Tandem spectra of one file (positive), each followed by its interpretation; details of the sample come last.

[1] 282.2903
mass 75.0924 rel 262 label C3H11N2+
mass 81.0705 rel 701 label C6H9+
mass 84.0814 rel 108 label C5H10N+
mass 95.0860 rel 268 label C7H11+
mass 112.1124 rel 352 label C7H14N+
mass 129.1388 rel 232 label C7H17N2+
mass 146.1652 rel 145 label C7H20N3+
mass 201.0314 rel 128
mass 211.2170 rel 312 label C13H27N2+ (C4H9N lost)
mass 233.0580 rel 96
mass 247.1333 rel 125
mass 264.1608 rel 144
mass 265.1434 rel 375
mass 282.2904 rel 999 label C17H36N3+ (precursor)
Result: C17H36N3+; most likely C17H35N3 as [M+H]+. No structure assigned. (p = 0.97). Elutes at 7.7 min.

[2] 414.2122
mass 241.1230 rel 356
mass 259.1326 rel 426
mass 273.1485 rel 469 label C17H21O3+
mass 287.1278 rel 450 label C17H19O4+
mass 301.1434 rel 645 label C18H21O4+
mass 319.1543 rel 645 label C18H23O5+ (C2H9NO3 lost)
mass 329.1382 rel 425 label C19H21O5+ (CH11NO3 lost)
mass 333.1699 rel 524 label C19H25O5+ (CH7NO3 lost)
mass 347.1488 rel 718 label C19H23O6+ (CH9NO2 lost)
mass 351.1805 rel 410 label C19H27O6+ (CH5NO2 lost)
mass 361.1642 rel 466
mass 365.1597 rel 794 label C19H25O7+ (CH7NO lost)
mass 379.1752 rel 999 label C20H27O7+ (H2O + NH3 lost)
mass 397.1892 rel 485
Result: C20H32NO8+; most likely C20H28O8 as [M+NH4]+. No structure assigned. (p = 0.96). Elutes at 7.3 min.

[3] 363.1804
mass 107.0858 rel 407 label C8H11+
mass 225.1273 rel 383 label C16H17O+
mass 229.1219 rel 353
mass 239.1441 rel 358 label C17H19O+
mass 257.1538 rel 451 label C17H21O2+
mass 267.1386 rel 378 label C18H19O2+ (C2H8O4 lost)
mass 285.1490 rel 607 label C18H21O3+ (C2H6O3 lost)
mass 299.1648 rel 564 label C19H23O3+ (CH2O2 + H2O lost)
mass 303.1600 rel 460 label C18H23O4+ (C2H4O2 lost)
mass 317.1756 rel 499 label C19H25O4+ (CH2O2 lost)
mass 327.1595 rel 400 label C20H23O4+ (2 H2O lost)
mass 331.1553 rel 401 label C19H23O5+ (CH4O lost)
mass 345.1707 rel 794 label C20H25O5+ (H2O lost)
mass 363.1812 rel 999 label C20H27O6+ (precursor)
Result: Composition C20H27O6+; not identified further. (p = 1.00). Elutes at 7.4 min.

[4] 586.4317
mass 81.0705 rel 201 label C6H9+
mass 84.0814 rel 175 label C5H10N+
mass 95.0497 rel 140 label C6H7O+
mass 95.0860 rel 278 label C7H11+
mass 105.0704 rel 141 label C8H9+
mass 107.0858 rel 164 label C8H11+
mass 119.0853 rel 154 label C9H11+
mass 145.1016 rel 141
mass 184.0728 rel 167 label C9H12O4+•
mass 284.2220 rel 223 label C16H30NO3+
mass 518.3807 rel 197
mass 536.3922 rel 261
mass 554.4056 rel 999 label C31H56NO7+ (CH4O lost)
mass 586.4330 rel 126 label C32H60NO8+ (precursor)
Result: C32H60NO8+; most likely C32H59NO8 as [M+H]+. No structure assigned. (p = 0.93). Elutes at 7.9 min.

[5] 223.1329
mass 83.0497 rel 100 label C5H7O+
mass 83.0861 rel 301 label C6H11+
mass 85.0290 rel 378 label C4H5O2+
mass 107.0859 rel 832 label C8H11+
mass 121.1014 rel 106 label C9H13+
mass 125.0963 rel 999 label C8H13O+ (C5H6O2 lost)
mass 139.0754 rel 119 label C8H11O2+ (C5H8O lost)
mass 139.1118 rel 246 label C9H15O+ (C4H4O2 lost)
mass 149.0234 rel 175
mass 163.1117 rel 163 label C11H15O+ (C2H4O2 lost)
mass 165.0910 rel 139 label C10H13O2+ (C3H6O lost)
mass 181.1223 rel 525 label C11H17O2+ (C2H2O lost)
mass 191.1068 rel 200 label C12H15O2+ (CH4O lost)
mass 223.1327 rel 694 label C13H19O3+ (precursor)
Result: Composition C13H19O3+; not identified further. (p = 1.00). Elutes at 7.9 min.

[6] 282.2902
mass 75.0924 rel 239 label C3H11N2+
mass 79.0548 rel 45 label C6H7+
mass 81.0705 rel 659 label C6H9+
mass 84.0814 rel 66 label C5H10N+
mass 95.0861 rel 217 label C7H11+
mass 112.1125 rel 321 label C7H14N+
mass 129.1389 rel 216 label C7H17N2+
mass 146.1653 rel 138 label C7H20N3+
mass 211.2170 rel 333 label C13H27N2+ (C4H9N lost)
mass 219.1375 rel 54
mass 247.1324 rel 80
mass 265.1438 rel 107
mass 265.2647 rel 44 label C17H33N2+ (NH3 lost)
mass 282.2904 rel 999 label C17H36N3+ (precursor)
Result: C17H36N3+; most likely C17H35N3 as [M+H]+. No structure assigned. (p = 0.96). Elutes at 7.5 min.
Possible structures for C17H35N3 [M+H]+ (probability): CC(C)=CCCC(C)=CCNCCCNCCCCN (in silico): 8%; CC(C)=CCCC(C)=CCNCCCCNCCCN (in silico): 6%; none of these: 86%

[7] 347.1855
mass 81.0705 rel 380 label C6H9+
mass 93.0705 rel 322 label C7H9+
mass 107.0860 rel 440 label C8H11+
mass 133.1014 rel 294
mass 171.1170 rel 303 label C13H15+
mass 227.1069 rel 330 label C15H15O2+
mass 241.1228 rel 339 label C16H17O2+
mass 283.1698 rel 572 label C19H23O2+ (CH2O2 + H2O lost)
mass 301.1442 rel 304 label C18H21O4+ (C2H6O lost)
mass 301.1804 rel 448 label C19H25O3+ (CH2O2 lost)
mass 311.1647 rel 397 label C20H23O3+ (2 H2O lost)
mass 329.1384 rel 318
mass 329.1753 rel 762 label C20H25O4+ (H2O lost)
mass 347.1859 rel 999 label C20H27O5+ (precursor)
Result: Formula only (level 4): ion C20H27O5+; adduct uncertain. Elutes at 7.5 min.

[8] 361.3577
mass 81.0705 rel 264 label C6H9+
mass 93.0704 rel 74 label C7H9+
mass 95.0861 rel 224 label C7H11+
mass 107.0860 rel 84 label C8H11+
mass 109.1016 rel 141 label C8H13+
mass 121.1014 rel 68 label C9H13+
mass 123.1171 rel 69 label C9H15+
mass 135.1170 rel 89 label C10H15+
mass 137.1326 rel 278 label C10H17+
mass 140.1434 rel 179 label C9H18N+
mass 149.1326 rel 113 label C11H17+
mass 157.1700 rel 150 label C9H21N2+
mass 290.2843 rel 83 label C20H36N+ (C4H9N lost)
mass 361.3579 rel 999 label C24H45N2+ (precursor)
Result: C24H45N2+; most likely C24H44N2 as [M+H]+. No structure assigned. (p = 0.93). Elutes at 7.9 min.
Possible structures for C24H44N2 [M+H]+ (probability): CC(C)=CCCC(C)=CCCC(C)=CCN(CC=C(C)C)CCCCN (in silico): 21%; none of these: 79%

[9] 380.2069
mass 81.0705 rel 523 label C6H9+
mass 93.0704 rel 381 label C7H9+
mass 107.0859 rel 237 label C8H11+
mass 112.1124 rel 258
mass 135.1169 rel 283 label C10H15+
mass 285.1488 rel 296 label C18H21O3+ (C2H9NO3 lost)
mass 299.1646 rel 462 label C19H23O3+ (CH7NO3 lost)
mass 303.1594 rel 277 label C18H23O4+ (C2H7NO2 lost)
mass 317.1750 rel 546 label C19H25O4+ (CH5NO2 lost)
mass 327.1594 rel 425 label C20H23O4+ (2 H2O + NH3 lost)
mass 331.1545 rel 412 label C19H23O5+ (CH7NO lost)
mass 345.1700 rel 966 label C20H25O5+ (H2O + NH3 lost)
mass 363.1808 rel 901 label C20H27O6+ (NH3 lost)
mass 380.2096 rel 999 label C20H30NO6+ (precursor)
Result: Tentative composition C20H30NO6+. This ion alone may not settle the call. (p = 0.59). Elutes at 7.4 min.

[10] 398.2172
mass 285.1487 rel 461 label C18H21O3+
mass 289.1436 rel 420 label C17H21O4+
mass 303.1594 rel 647 label C18H23O4+ (C2H9NO3 lost)
mass 317.1747 rel 602 label C19H25O4+ (CH7NO3 lost)
mass 321.1698 rel 517 label C18H25O5+ (C2H7NO2 lost)
mass 331.1542 rel 599 label C19H23O5+ (CH9NO2 lost)
mass 335.1481 rel 424
mass 335.1858 rel 469 label C19H27O5+ (CH5NO2 lost)
mass 345.1697 rel 539 label C20H25O5+ (2 H2O + NH3 lost)
mass 349.1276 rel 480
mass 349.1652 rel 487 label C19H25O6+ (CH7NO lost)
mass 363.1805 rel 999 label C20H27O6+ (H2O + NH3 lost)
mass 381.1529 rel 509
mass 381.1912 rel 622 label C20H29O7+ (NH3 lost)
Result: Composition C20H32NO7+; not identified further. (p = 1.00). Elutes at 7.8 min.

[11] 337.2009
mass 97.0289 rel 310 label C5H5O2+
mass 123.0807 rel 46 label C8H11O+
mass 129.0549 rel 46 label C6H9O3+
mass 151.0754 rel 372 label C9H11O2+
mass 161.0962 rel 43 label C11H13O+
mass 175.1118 rel 76 label C12H15O+
mass 179.0704 rel 44 label C10H11O3+
mass 189.1275 rel 120 label C13H17O+
mass 207.1380 rel 184 label C13H19O2+
mass 217.1225 rel 62 label C14H17O2+
mass 235.1329 rel 999 label C14H19O3+
mass 305.1742 rel 93
mass 319.1906 rel 56 label C19H27O4+ (H2O lost)
mass 337.2009 rel 928 label C19H29O5+ (precursor)
Result: C19H29O5+; most likely C19H28O5 as [M+H]+. No structure assigned. (p = 0.84). Elutes at 7.8 min.

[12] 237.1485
mass 99.0809 rel 26
mass 105.0702 rel 25
mass 107.0860 rel 29
mass 119.0858 rel 42 label C9H11+
mass 131.0857 rel 128 label C10H11+
mass 133.1013 rel 27
mass 145.1012 rel 151
mass 149.0599 rel 35
mass 163.0754 rel 29
mass 173.1326 rel 596 label C13H17+ (CH2O2 + H2O lost)
mass 177.0912 rel 38
mass 191.1431 rel 104 label C13H19O+ (CH2O2 lost)
mass 219.1380 rel 999 label C14H19O2+ (H2O lost)
mass 237.1479 rel 63 label C14H21O3+ (precursor)
Result: C14H21O3+; most likely C14H20O3 as [M+H]+. No structure assigned. (p = 0.97). Elutes at 7.8 min.

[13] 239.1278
mass 95.0497 rel 85 label C6H7O+
mass 105.0339 rel 999 label C7H5O+
mass 107.0860 rel 105 label C8H11+
mass 109.1015 rel 97 label C8H13+
mass 119.0858 rel 115 label C9H11+
mass 133.1013 rel 112
mass 137.0598 rel 145 label C8H9O2+
mass 137.0962 rel 170 label C9H13O+
mass 139.0755 rel 113 label C8H11O2+
mass 161.0962 rel 153 label C11H13O+ (C2H6O3 lost)
mass 163.0754 rel 822 label C10H11O2+ (C3H8O2 lost)
mass 165.0912 rel 280 label C10H13O2+ (C3H6O2 lost)
mass 179.1066 rel 205 label C11H15O2+ (C2H4O2 lost)
mass 239.1258 rel 110 label C13H19O4+ (precursor)
Result: C13H19O4+; most likely C13H18O4 as [M+H]+. No structure assigned. Likely class: Benzene and substituted derivatives. (p = 0.99). Elutes at 7.4 min.

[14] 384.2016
mass 243.1377 rel 407 label C16H19O2+
mass 261.1496 rel 357 label C16H21O3+
mass 271.1339 rel 437 label C17H19O3+
mass 289.1443 rel 639 label C17H21O4+ (C2H9NO3 lost)
mass 303.1598 rel 625 label C18H23O4+ (CH7NO3 lost)
mass 307.1550 rel 450 label C17H23O5+ (C2H7NO2 lost)
mass 317.1393 rel 504 label C18H21O5+ (CH9NO2 lost)
mass 321.1707 rel 664 label C18H25O5+ (CH5NO2 lost)
mass 331.1543 rel 503 label C19H23O5+ (2 H2O + NH3 lost)
mass 335.0796 rel 349
mass 335.1478 rel 596
mass 349.1654 rel 999 label C19H25O6+ (H2O + NH3 lost)
mass 349.2024 rel 354
mass 367.1759 rel 805 label C19H27O7+ (NH3 lost)
Result: Composition C19H30NO7+; not identified further. (p = 1.00). Elutes at 7.4 min.

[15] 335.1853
mass 81.0705 rel 378 label C6H9+
mass 119.0858 rel 309 label C9H11+
mass 157.1011 rel 380 label C12H13+
mass 197.1326 rel 424 label C15H17+
mass 215.1070 rel 333 label C14H15O2+
mass 229.1228 rel 399 label C15H17O2+
mass 243.1381 rel 371 label C16H19O2+ (C3H8O3 lost)
mass 257.1175 rel 426 label C16H17O3+ (C3H10O2 lost)
mass 257.1535 rel 345 label C17H21O2+ (C2H6O3 lost)
mass 271.1691 rel 316 label C18H23O2+ (CH2O2 + H2O lost)
mass 303.1593 rel 999 label C18H23O4+ (CH4O lost)
mass 317.1382 rel 470
mass 317.1749 rel 488 label C19H25O4+ (H2O lost)
mass 335.1854 rel 815 label C19H27O5+ (precursor)
Result: Composition C19H27O5+; not identified further. (p = 1.00). Elutes at 7.9 min.

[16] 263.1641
mass 81.0705 rel 115 label C6H9+
mass 109.0652 rel 99 label C7H9O+
mass 119.0859 rel 256 label C9H11+
mass 133.1013 rel 230
mass 137.0961 rel 180 label C9H13O+
mass 147.0806 rel 156 label C10H11O+
mass 157.1013 rel 101 label C12H13+
mass 161.0961 rel 229 label C11H13O+
mass 185.1325 rel 120 label C14H17+ (C2H6O3 lost)
mass 189.0911 rel 136 label C12H13O2+ (C4H10O lost)
mass 203.1066 rel 111 label C13H15O2+ (C3H8O lost)
mass 203.1431 rel 164 label C14H19O+ (C2H4O2 lost)
mass 245.1536 rel 222 label C16H21O2+ (H2O lost)
mass 263.1641 rel 999 label C16H23O3+ (precursor)
Result: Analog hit: Damsin | C=C1C(=O)OC2C1CCC(C)C1CCC(=O)C12C | [M+H]+ | delta +14.0157 | +CH2. Likely C16H22O3, observed as [M+H]+. Treat the relationship as a lead only. Elutes at 7.7 min.

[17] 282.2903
mass 75.0924 rel 264 label C3H11N2+
mass 79.0549 rel 46 label C6H7+
mass 81.0705 rel 694 label C6H9+
mass 84.0814 rel 84 label C5H10N+
mass 95.0861 rel 218 label C7H11+
mass 112.1125 rel 336 label C7H14N+
mass 129.1388 rel 237 label C7H17N2+
mass 137.1328 rel 61 label C10H17+
mass 146.1652 rel 161 label C7H20N3+
mass 211.2169 rel 326 label C13H27N2+ (C4H9N lost)
mass 219.1379 rel 55
mass 247.1331 rel 61
mass 265.1429 rel 92
mass 282.2904 rel 999 label C17H36N3+ (precursor)
Result: C17H36N3+; most likely C17H35N3 as [M+H]+. No structure assigned. (p = 0.97). Elutes at 7.4 min.
Possible structures for C17H35N3 [M+H]+ (probability): CC(C)=CCCC(C)=CCNCCCNCCCCN (in silico): 8%; CC(C)=CCCC(C)=CCNCCCCNCCCN (in silico): 6%; none of these: 86%

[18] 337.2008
mass 97.0289 rel 317 label C5H5O2+
mass 151.0754 rel 428 label C9H11O2+
mass 161.0961 rel 97 label C11H13O+
mass 175.1118 rel 92 label C12H15O+
mass 189.1274 rel 153 label C13H17O+
mass 207.1378 rel 196 label C13H19O2+
mass 217.1222 rel 112 label C14H17O2+
mass 231.1378 rel 78 label C15H19O2+
mass 235.1327 rel 999 label C14H19O3+
mass 259.1328 rel 102 label C16H19O3+ (C3H10O2 lost)
mass 273.1482 rel 76
mass 305.1743 rel 90
mass 319.1540 rel 119
mass 337.2009 rel 994 label C19H29O5+ (precursor)
Result: Composition C19H29O5+; not identified further. (p = 0.99). Elutes at 7.7 min.

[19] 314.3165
mass 75.0924 rel 162 label C3H11N2+
mass 79.0549 rel 66 label C6H7+
mass 81.0705 rel 800 label C6H9+
mass 84.0814 rel 73 label C5H10N+
mass 93.0704 rel 32 label C7H9+
mass 95.0860 rel 275 label C7H11+
mass 112.1124 rel 204 label C7H14N+
mass 129.1388 rel 170 label C7H17N2+
mass 137.1326 rel 219 label C10H17+
mass 146.1652 rel 178 label C7H20N3+
mass 155.1066 rel 52
mass 243.2430 rel 183 label C14H31N2O+ (C4H9N lost)
mass 279.1587 rel 36
mass 314.3164 rel 999 label C18H40N3O+ (precursor)
Result: C18H40N3O+; most likely C18H39N3O as [M+H]+. No structure assigned. (p = 0.82). Elutes at 7.7 min.

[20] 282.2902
mass 75.0923 rel 256 label C3H11N2+
mass 79.0547 rel 55 label C6H7+
mass 81.0705 rel 717 label C6H9+
mass 84.0813 rel 79 label C5H10N+
mass 95.0860 rel 258 label C7H11+
mass 112.1124 rel 369 label C7H14N+
mass 129.1388 rel 242 label C7H17N2+
mass 137.1325 rel 48 label C10H17+
mass 146.1651 rel 160 label C7H20N3+
mass 211.2170 rel 342 label C13H27N2+ (C4H9N lost)
mass 219.1381 rel 63
mass 247.1330 rel 88
mass 265.1432 rel 110
mass 282.2903 rel 999 label C17H36N3+ (precursor)
Result: C17H36N3+; most likely C17H35N3 as [M+H]+. No structure assigned. (p = 0.97). Elutes at 7.6 min.
Possible structures for C17H35N3 [M+H]+ (probability): CC(C)=CCCC(C)=CCNCCCNCCCCN (in silico): 8%; CC(C)=CCCC(C)=CCNCCCCNCCCN (in silico): 6%; none of these: 86%

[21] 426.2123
mass 81.0706 rel 802 label C6H9+
mass 93.0704 rel 936 label C7H9+
mass 107.0859 rel 505 label C8H11+
mass 112.1124 rel 410
mass 135.1169 rel 564 label C10H15+
mass 313.1440 rel 500 label C19H21O4+
mass 331.1550 rel 580 label C19H23O5+ (C2H9NO3 lost)
mass 345.1706 rel 456 label C20H25O5+ (CH7NO3 lost)
mass 359.1500 rel 543 label C20H23O6+ (CH9NO2 lost)
mass 363.1815 rel 450 label C20H27O6+ (CH5NO2 lost)
mass 373.1653 rel 550 label C21H25O6+ (2 H2O + NH3 lost)
mass 377.1608 rel 608 label C20H25O7+ (CH7NO lost)
mass 391.1760 rel 999 label C21H27O7+ (H2O + NH3 lost)
mass 409.1880 rel 512 label C21H29O8+ (NH3 lost)
Result: Composition C21H32NO8+; not identified further. (p = 0.99). Elutes at 7.5 min.

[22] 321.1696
mass 81.0705 rel 521 label C6H9+
mass 107.0860 rel 363 label C8H11+
mass 145.1014 rel 348
mass 159.1169 rel 346 label C12H15+
mass 173.0964 rel 397 label C12H13O+
mass 187.1119 rel 345 label C13H15O+
mass 229.1225 rel 351 label C15H17O2+ (C3H8O3 lost)
mass 243.1380 rel 522 label C16H19O2+ (C2H6O3 lost)
mass 257.1538 rel 486 label C17H21O2+ (CH2O2 + H2O lost)
mass 261.1490 rel 387 label C16H21O3+ (C2H4O2 lost)
mass 275.1645 rel 513 label C17H23O3+ (CH2O2 lost)
mass 285.1487 rel 427 label C18H21O3+ (2 H2O lost)
mass 303.1592 rel 874 label C18H23O4+ (H2O lost)
mass 321.1701 rel 999 label C18H25O5+ (precursor)
Result: Best formula C18H24O5 as [M+H]+; not identified further. Elutes at 7.5 min.

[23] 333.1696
mass 81.0705 rel 390 label C6H9+
mass 107.0859 rel 310 label C8H11+
mass 111.0445 rel 385 label C6H7O2+
mass 157.1014 rel 298 label C12H13+
mass 171.1171 rel 312 label C13H15+
mass 180.1020 rel 339
mass 213.1275 rel 328 label C15H17O+
mass 255.1380 rel 367 label C17H19O2+ (C2H6O3 lost)
mass 269.1539 rel 315 label C18H21O2+ (CH2O2 + H2O lost)
mass 273.1490 rel 310 label C17H21O3+ (C2H4O2 lost)
mass 287.1643 rel 551 label C18H23O3+ (CH2O2 lost)
mass 315.1595 rel 648 label C19H23O4+ (H2O lost)
mass 315.1960 rel 308
mass 333.1695 rel 999 label C19H25O5+ (precursor)
Result: Composition C19H25O5+; not identified further. (p = 0.99). Elutes at 7.9 min.

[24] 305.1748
mass 81.0705 rel 201 label C6H9+
mass 95.0860 rel 129 label C7H11+
mass 107.0859 rel 146 label C8H11+
mass 119.0857 rel 142 label C9H11+
mass 173.0962 rel 999 label C12H13O+
mass 201.1275 rel 214 label C14H17O+
mass 227.1429 rel 143 label C16H19O+ (C2H6O3 lost)
mass 229.1222 rel 163 label C15H17O2+ (C3H8O2 lost)
mass 231.1015 rel 141 label C14H15O3+ (C4H10O lost)
mass 245.1536 rel 330 label C16H21O2+ (C2H4O2 lost)
mass 247.1330 rel 127 label C15H19O3+ (C3H6O lost)
mass 263.1643 rel 132 label C16H23O3+ (C2H2O lost)
mass 287.1642 rel 222 label C18H23O3+ (H2O lost)
mass 305.1749 rel 461 label C18H25O4+ (precursor)
Result: Composition C18H25O4+; not identified further. (p = 1.00). Elutes at 7.4 min.

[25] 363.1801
mass 81.0705 rel 447 label C6H9+
mass 93.0704 rel 413 label C7H9+
mass 157.1015 rel 414 label C12H13+
mass 197.1328 rel 447 label C15H17+
mass 225.1278 rel 416 label C16H17O+
mass 257.1535 rel 492 label C17H21O2+
mass 271.1696 rel 432 label C18H23O2+ (C2H4O4 lost)
mass 285.1490 rel 621 label C18H21O3+ (C2H6O3 lost)
mass 299.1644 rel 587 label C19H23O3+ (CH2O2 + H2O lost)
mass 303.1594 rel 544 label C18H23O4+ (C2H4O2 lost)
mass 317.1753 rel 621 label C19H25O4+ (CH2O2 lost)
mass 327.1591 rel 510 label C20H23O4+ (2 H2O lost)
mass 345.1703 rel 907 label C20H25O5+ (H2O lost)
mass 363.1807 rel 999 label C20H27O6+ (precursor)
Result: Composition C20H27O6+; not identified further. (p = 1.00). Elutes at 7.3 min.

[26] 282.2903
mass 75.0924 rel 261 label C3H11N2+
mass 81.0705 rel 661 label C6H9+
mass 84.0815 rel 98 label C5H10N+
mass 95.0861 rel 247 label C7H11+
mass 112.1125 rel 346 label C7H14N+
mass 129.1389 rel 247 label C7H17N2+
mass 137.1327 rel 58 label C10H17+
mass 146.1652 rel 142 label C7H20N3+
mass 205.1225 rel 83
mass 211.2169 rel 331 label C13H27N2+ (C4H9N lost)
mass 219.1378 rel 120
mass 247.1329 rel 126
mass 265.1437 rel 145
mass 282.2904 rel 999 label C17H36N3+ (precursor)
Result: C17H36N3+; most likely C17H35N3 as [M+H]+. No structure assigned. (p = 0.95). Elutes at 7.8 min.
Possible structures for C17H35N3 [M+H]+ (probability): CC(C)=CCCC(C)=CCNCCCNCCCCN (in silico): 8%; CC(C)=CCCC(C)=CCNCCCCNCCCN (in silico): 6%; none of these: 86%

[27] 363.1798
mass 81.0706 rel 486 label C6H9+
mass 95.0860 rel 488 label C7H11+
mass 105.0703 rel 456 label C8H9+
mass 107.0860 rel 492 label C8H11+
mass 157.1011 rel 465 label C12H13+
mass 203.1066 rel 457 label C13H15O2+
mass 243.1375 rel 558
mass 257.1540 rel 486 label C17H21O2+
mass 285.1490 rel 856 label C18H21O3+ (C2H6O3 lost)
mass 299.1648 rel 585 label C19H23O3+ (CH2O2 + H2O lost)
mass 303.1601 rel 501 label C18H23O4+ (C2H4O2 lost)
mass 317.1753 rel 584 label C19H25O4+ (CH2O2 lost)
mass 345.1699 rel 898 label C20H25O5+ (H2O lost)
mass 363.1806 rel 999 label C20H27O6+ (precursor)
Result: C20H27O6+; most likely C20H26O6 as [M+H]+. No structure assigned. (p = 0.91). Elutes at 7.8 min.

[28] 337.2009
mass 81.0705 rel 213 label C6H9+
mass 97.0289 rel 320 label C5H5O2+
mass 151.0755 rel 335 label C9H11O2+
mass 171.1170 rel 215 label C13H15+
mass 205.1225 rel 258 label C13H17O2+
mass 217.1224 rel 290 label C14H17O2+
mass 231.1382 rel 244 label C15H19O2+
mass 233.1170 rel 315 label C14H17O3+
mass 235.1328 rel 999 label C14H19O3+
mass 259.1330 rel 324 label C16H19O3+ (C3H10O2 lost)
mass 273.1488 rel 243 label C17H21O3+ (C2H8O2 lost)
mass 319.1541 rel 353
mass 319.2274 rel 645
mass 337.2007 rel 848 label C19H29O5+ (precursor)
Result: Composition C19H29O5+; not identified further. (p = 0.98). Elutes at 7.5 min.

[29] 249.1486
mass 119.0858 rel 267 label C9H11+
mass 123.0443 rel 157 label C7H7O2+
mass 133.1013 rel 118
mass 137.0963 rel 225 label C9H13O+
mass 147.0806 rel 124 label C10H11O+
mass 161.0961 rel 168 label C11H13O+ (C4H8O2 lost)
mass 165.0912 rel 136 label C10H13O2+ (C5H8O lost)
mass 175.1118 rel 104 label C12H15O+ (C3H6O2 lost)
mass 189.0910 rel 187 label C12H13O2+ (C3H8O lost)
mass 189.1274 rel 162 label C13H17O+ (C2H4O2 lost)
mass 203.1432 rel 206 label C14H19O+ (CH2O2 lost)
mass 207.1381 rel 208 label C13H19O2+ (C2H2O lost)
mass 231.1377 rel 190 label C15H19O2+ (H2O lost)
mass 249.1484 rel 999 label C15H21O3+ (precursor)
Result: C15H21O3+; most likely C15H20O3 as [M+H]+. No structure assigned. (p = 0.79). Elutes at 7.5 min.

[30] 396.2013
mass 116.0710 rel 272
mass 202.1075 rel 999 label C9H16NO4+
mass 255.1380 rel 309 label C17H19O2+
mass 273.1489 rel 287 label C17H21O3+
mass 301.1437 rel 452 label C18H21O4+ (C2H9NO3 lost)
mass 315.1595 rel 506 label C19H23O4+ (CH7NO3 lost)
mass 319.1547 rel 354 label C18H23O5+ (C2H7NO2 lost)
mass 329.1389 rel 276 label C19H21O5+ (CH9NO2 lost)
mass 333.1693 rel 542
mass 343.1543 rel 343 label C20H23O5+ (2 H2O + NH3 lost)
mass 347.1494 rel 399 label C19H23O6+ (CH7NO lost)
mass 360.1913 rel 544
mass 361.1647 rel 919 label C20H25O6+ (H2O + NH3 lost)
mass 379.1754 rel 794 label C20H27O7+ (NH3 lost)
Result: Composition C20H30NO7+; not identified further. (p = 1.00). Elutes at 7.5 min.

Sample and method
Source given for the study: environmental samples
MS platform: Q Exactive
Preparation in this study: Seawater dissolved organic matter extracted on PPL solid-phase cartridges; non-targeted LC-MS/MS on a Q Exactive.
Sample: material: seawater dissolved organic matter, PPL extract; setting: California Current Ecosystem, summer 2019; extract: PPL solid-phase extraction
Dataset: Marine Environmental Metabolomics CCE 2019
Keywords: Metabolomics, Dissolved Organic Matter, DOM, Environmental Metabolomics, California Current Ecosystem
